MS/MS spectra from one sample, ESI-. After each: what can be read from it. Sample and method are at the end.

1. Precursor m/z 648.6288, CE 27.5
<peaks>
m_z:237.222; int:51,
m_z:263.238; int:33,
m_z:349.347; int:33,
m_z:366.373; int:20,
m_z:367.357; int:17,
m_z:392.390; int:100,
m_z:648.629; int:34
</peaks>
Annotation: Tentative: Cer 42:1;O2 (C42H83NO3, [M-H]-). Compound class: ceramide.
Peaks:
648.629: C42H82NO3- (precursor)
392.390: C26H50NO-
366.373: C24H48NO-
349.347: C24H45O-
263.238: C18H31O-
237.222: C16H29O-

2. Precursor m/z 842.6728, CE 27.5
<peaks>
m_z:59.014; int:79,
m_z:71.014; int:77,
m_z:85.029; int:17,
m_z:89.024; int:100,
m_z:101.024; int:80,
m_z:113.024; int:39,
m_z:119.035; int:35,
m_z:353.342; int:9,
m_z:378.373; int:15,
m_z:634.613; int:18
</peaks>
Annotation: Likely formula C47H91NO8 ([M+HCOO]-, ion C48H92NO10-).
Peaks:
634.613: C41H80NO3-
378.373: C25H48NO-
353.342: C23H45O2-
119.035: C4H7O4-
113.024: C5H5O3-
101.024: C4H5O3-
89.024: C3H5O3-
85.029: C4H5O2-
71.014: C3H3O2-
59.014: C2H3O2-

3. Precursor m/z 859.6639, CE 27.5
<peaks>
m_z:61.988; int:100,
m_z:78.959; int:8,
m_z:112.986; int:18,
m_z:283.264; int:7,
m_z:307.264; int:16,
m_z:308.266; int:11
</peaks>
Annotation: Not annotated.

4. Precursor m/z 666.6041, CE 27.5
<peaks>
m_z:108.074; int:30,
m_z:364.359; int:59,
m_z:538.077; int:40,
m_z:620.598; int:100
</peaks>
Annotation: The ion is C41H80NO5-. Likely class: Sphingolipids.
Peaks:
620.598: C40H78NO3- loss of CH2O2
364.359: C24H46NO-

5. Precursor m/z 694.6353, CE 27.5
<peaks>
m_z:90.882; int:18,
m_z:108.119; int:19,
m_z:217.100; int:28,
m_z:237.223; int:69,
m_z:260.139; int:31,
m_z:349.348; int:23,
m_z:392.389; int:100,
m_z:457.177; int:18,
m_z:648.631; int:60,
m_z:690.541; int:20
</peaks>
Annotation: The ion is C43H84NO5-. Likely class: Sphingolipids.
Peaks:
648.631: C42H82NO3- loss of CH2O2
392.389: C26H50NO-
349.348: C24H45O-
237.223: C16H29O-

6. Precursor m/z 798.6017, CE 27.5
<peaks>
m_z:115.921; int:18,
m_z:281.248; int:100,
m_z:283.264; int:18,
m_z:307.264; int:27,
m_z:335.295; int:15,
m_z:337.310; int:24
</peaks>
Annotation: Likely formula C45H86NO8P ([M-H]-, ion C45H85NO8P-). Likely class: Glycerophospholipids.
Peaks:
337.310: C22H41O2-
335.295: C22H39O2-
307.264: C20H35O2-
283.264: C18H35O2-
281.248: C18H33O2-

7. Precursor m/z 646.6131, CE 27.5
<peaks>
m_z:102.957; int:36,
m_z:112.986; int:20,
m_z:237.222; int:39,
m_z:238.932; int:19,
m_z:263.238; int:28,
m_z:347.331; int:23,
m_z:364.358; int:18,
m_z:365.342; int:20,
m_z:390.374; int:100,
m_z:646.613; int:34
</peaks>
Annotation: Likely formula C42H81NO3 ([M-H]-, ion C42H80NO3-). Likely class: Sphingolipids.
Peaks:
646.613: C42H80NO3- (precursor)
390.374: C26H48NO-
365.342: C24H45O2-
364.358: C24H46NO-
347.331: C24H43O-
263.238: C18H31O-
237.222: C16H29O-

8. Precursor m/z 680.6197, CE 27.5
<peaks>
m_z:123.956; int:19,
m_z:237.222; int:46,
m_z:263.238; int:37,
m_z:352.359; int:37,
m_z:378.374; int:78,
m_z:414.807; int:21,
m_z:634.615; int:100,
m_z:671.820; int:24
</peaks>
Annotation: The ion is C42H82NO5-. Likely class: Sphingolipids.
Peaks:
634.615: C41H80NO3- loss of CH2O2
378.374: C25H48NO-
352.359: C23H46NO-
263.238: C18H31O-
237.222: C16H29O-
